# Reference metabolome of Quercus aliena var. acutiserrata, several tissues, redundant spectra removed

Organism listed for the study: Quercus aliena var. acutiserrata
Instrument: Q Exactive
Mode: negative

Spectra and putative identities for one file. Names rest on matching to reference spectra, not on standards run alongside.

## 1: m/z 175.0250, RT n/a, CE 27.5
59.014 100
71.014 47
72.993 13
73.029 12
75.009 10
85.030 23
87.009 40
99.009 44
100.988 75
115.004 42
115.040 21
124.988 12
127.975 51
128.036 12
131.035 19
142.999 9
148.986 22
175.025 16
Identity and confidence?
Composition C6H7O6-; not identified further.
Assigned peaks: m/z 175.025 C6H7O6- precursor; m/z 142.999 C5H3O5-; m/z 131.035 C5H7O4-; m/z 127.975 C4O5-•; m/z 115.004 C4H3O4-; m/z 100.988 C3HO4-; m/z 99.009 C4H3O3-; m/z 87.009 C3H3O3-; m/z 85.030 C4H5O2-; m/z 75.009 C2H3O3-; m/z 73.029 C3H5O2-; m/z 72.993 C2HO3-; m/z 71.014 C3H3O2-; m/z 59.014 C2H3O2-

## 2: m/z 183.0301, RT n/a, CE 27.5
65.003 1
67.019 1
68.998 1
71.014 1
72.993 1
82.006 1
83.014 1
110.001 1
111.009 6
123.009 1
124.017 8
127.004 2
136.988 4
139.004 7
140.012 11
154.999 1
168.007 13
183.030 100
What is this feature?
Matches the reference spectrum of Methylgallate. Formula C8H8O5, ion [M-H]-, structure COC(=O)c1cc(O)c(O)c(O)c1. Belongs to Benzene and substituted derivatives.
Assigned peaks: m/z 183.030 C8H7O5- precursor; m/z 168.007 C7H4O5-•; m/z 140.012 C6H4O4-•; m/z 127.004 C5H3O4-; m/z 124.017 C6H4O3-•; m/z 111.009 C5H3O3-

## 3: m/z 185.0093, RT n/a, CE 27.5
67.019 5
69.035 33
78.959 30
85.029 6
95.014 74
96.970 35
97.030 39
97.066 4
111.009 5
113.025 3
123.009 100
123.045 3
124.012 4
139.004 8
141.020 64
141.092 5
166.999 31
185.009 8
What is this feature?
Composition C7H5O6-; not identified further.
Assigned peaks: m/z 185.009 C7H5O6- precursor; m/z 141.020 C6H5O4-; m/z 111.009 C5H3O3-; m/z 97.030 C5H5O2-; m/z 95.014 C5H3O2-; m/z 85.029 C4H5O2-; m/z 69.035 C4H5O-; m/z 67.019 C4H3O-

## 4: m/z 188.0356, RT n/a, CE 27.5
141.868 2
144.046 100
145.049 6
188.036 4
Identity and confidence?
Likely formula C10H7NO3 ([M-H]-, ion C10H6NO3-).
Possible structures for C10H7NO3 [M-H]- (probability): Kynurenic acid, O=C(O)c1cc(=O)c2ccccc2[nH]1, p=0.36; 4-oxo-1H-quinoline-3-carboxylic acid, O=C(O)c1cnc2ccccc2c1O, p=0.04; none of these, p=0.60
Assigned peaks: m/z 188.036 C10H6NO3- precursor; m/z 144.046 C9H6NO-

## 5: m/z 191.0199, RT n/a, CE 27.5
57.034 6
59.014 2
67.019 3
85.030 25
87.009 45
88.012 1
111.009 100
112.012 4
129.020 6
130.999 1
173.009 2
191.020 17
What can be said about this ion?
Citric acid, C6H8O7, [M-H]-, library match (level 2). SMILES O=C(O)CC(O)(CC(=O)O)C(=O)O.
Assigned peaks: m/z 191.020 C6H7O7- precursor; m/z 173.009 C6H5O6-; m/z 130.999 C4H3O5-; m/z 129.020 C5H5O4-; m/z 111.009 C5H3O3-; m/z 87.009 C3H3O3-; m/z 85.030 C4H5O2-; m/z 57.034 C3H5O-

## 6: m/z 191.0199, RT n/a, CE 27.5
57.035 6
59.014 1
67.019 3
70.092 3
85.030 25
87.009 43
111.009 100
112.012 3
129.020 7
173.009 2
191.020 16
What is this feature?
[M-H]- of Citric acid (C6H8O7); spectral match. O=C(O)CC(O)(CC(=O)O)C(=O)O.
Assigned peaks: m/z 191.020 C6H7O7- precursor; m/z 173.009 C6H5O6-; m/z 129.020 C5H5O4-; m/z 111.009 C5H3O3-; m/z 87.009 C3H3O3-; m/z 85.030 C4H5O2-; m/z 57.035 C3H5O-

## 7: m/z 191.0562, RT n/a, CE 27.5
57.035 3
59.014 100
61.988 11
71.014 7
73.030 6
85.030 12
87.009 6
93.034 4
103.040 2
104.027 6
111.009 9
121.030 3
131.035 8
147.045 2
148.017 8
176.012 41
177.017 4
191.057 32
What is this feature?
Composition C7H11O6-; not identified further.
Assigned peaks: m/z 191.057 C7H11O6- precursor; m/z 131.035 C5H7O4-; m/z 111.009 C5H3O3-; m/z 87.009 C3H3O3-; m/z 85.030 C4H5O2-; m/z 73.030 C3H5O2-; m/z 71.014 C3H3O2-; m/z 59.014 C2H3O2-

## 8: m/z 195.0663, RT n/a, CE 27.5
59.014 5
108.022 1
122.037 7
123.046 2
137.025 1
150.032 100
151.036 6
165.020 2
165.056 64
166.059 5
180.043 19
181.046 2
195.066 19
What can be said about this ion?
Likely formula C10H12O4 ([M-H]-, ion C10H11O4-).
Possible structures for C10H12O4 [M-H]- (probability): beta-Hydroxypropiovanillone, COc1cc(C(=O)CCO)ccc1O, p=0.34; none of these, p=0.66
Assigned peaks: m/z 195.066 C10H11O4- precursor; m/z 180.043 C9H8O4-•; m/z 165.056 C9H9O3-; m/z 150.032 C8H6O3-•; m/z 59.014 C2H3O2-

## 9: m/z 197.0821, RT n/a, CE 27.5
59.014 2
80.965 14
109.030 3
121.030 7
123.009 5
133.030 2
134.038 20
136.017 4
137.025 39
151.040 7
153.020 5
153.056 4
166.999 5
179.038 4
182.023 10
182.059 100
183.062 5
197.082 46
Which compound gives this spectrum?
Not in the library, but it fragments like IsoFerulic acid (COc1ccc(C=CC(=O)O)cc1O) offset by +4.0313 = +H4. So [M-H]- of C10H14O4. Treat the relationship as a lead only.
Assigned peaks: m/z 197.082 C10H13O4- precursor; m/z 182.059 C9H10O4-•; m/z 137.025 C7H5O3-; m/z 134.038 C8H6O2-•; m/z 133.030 C8H5O2-; m/z 121.030 C7H5O2-

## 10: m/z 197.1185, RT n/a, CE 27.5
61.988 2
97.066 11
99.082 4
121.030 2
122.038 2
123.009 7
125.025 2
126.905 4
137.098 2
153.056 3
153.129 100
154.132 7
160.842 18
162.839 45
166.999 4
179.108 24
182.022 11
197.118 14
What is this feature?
Composition C11H17O3-; not identified further.
Assigned peaks: m/z 197.118 C11H17O3- precursor; m/z 179.108 C11H15O2-; m/z 153.129 C10H17O-; m/z 99.082 C6H11O-; m/z 97.066 C6H9O-

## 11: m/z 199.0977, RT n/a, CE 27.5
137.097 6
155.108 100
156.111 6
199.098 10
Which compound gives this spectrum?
Likely formula C10H16O4 ([M-H]-, ion C10H15O4-).
Possible structures for C10H16O4 [M-H]- (probability): 2,7-dimethyloct-4-enedioic acid, CC(CC=CCC(C)C(=O)O)C(=O)O, p=0.11; 2,6R-Dimethyl-2E-octen-1,8-dioic acid, CC(=CCCC(C)CC(=O)O)C(=O)O, p=0.07; none of these, p=0.82
Assigned peaks: m/z 199.098 C10H15O4- precursor; m/z 155.108 C9H15O2-; m/z 137.097 C9H13O-

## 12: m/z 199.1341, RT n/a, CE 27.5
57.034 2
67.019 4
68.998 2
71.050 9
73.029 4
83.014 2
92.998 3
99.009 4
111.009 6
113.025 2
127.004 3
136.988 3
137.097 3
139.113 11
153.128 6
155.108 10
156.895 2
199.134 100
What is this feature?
Composition C11H19O3-; not identified further.
Assigned peaks: m/z 199.134 C11H19O3- precursor; m/z 155.108 C9H15O2-; m/z 153.128 C10H17O-; m/z 139.113 C9H15O-; m/z 137.097 C9H13O-; m/z 113.025 C5H5O3-; m/z 99.009 C4H3O3-; m/z 83.014 C4H3O2-; m/z 73.029 C3H5O2-; m/z 71.050 C4H7O-; m/z 68.998 C3HO2-; m/z 67.019 C4H3O-; m/z 57.034 C3H5O-
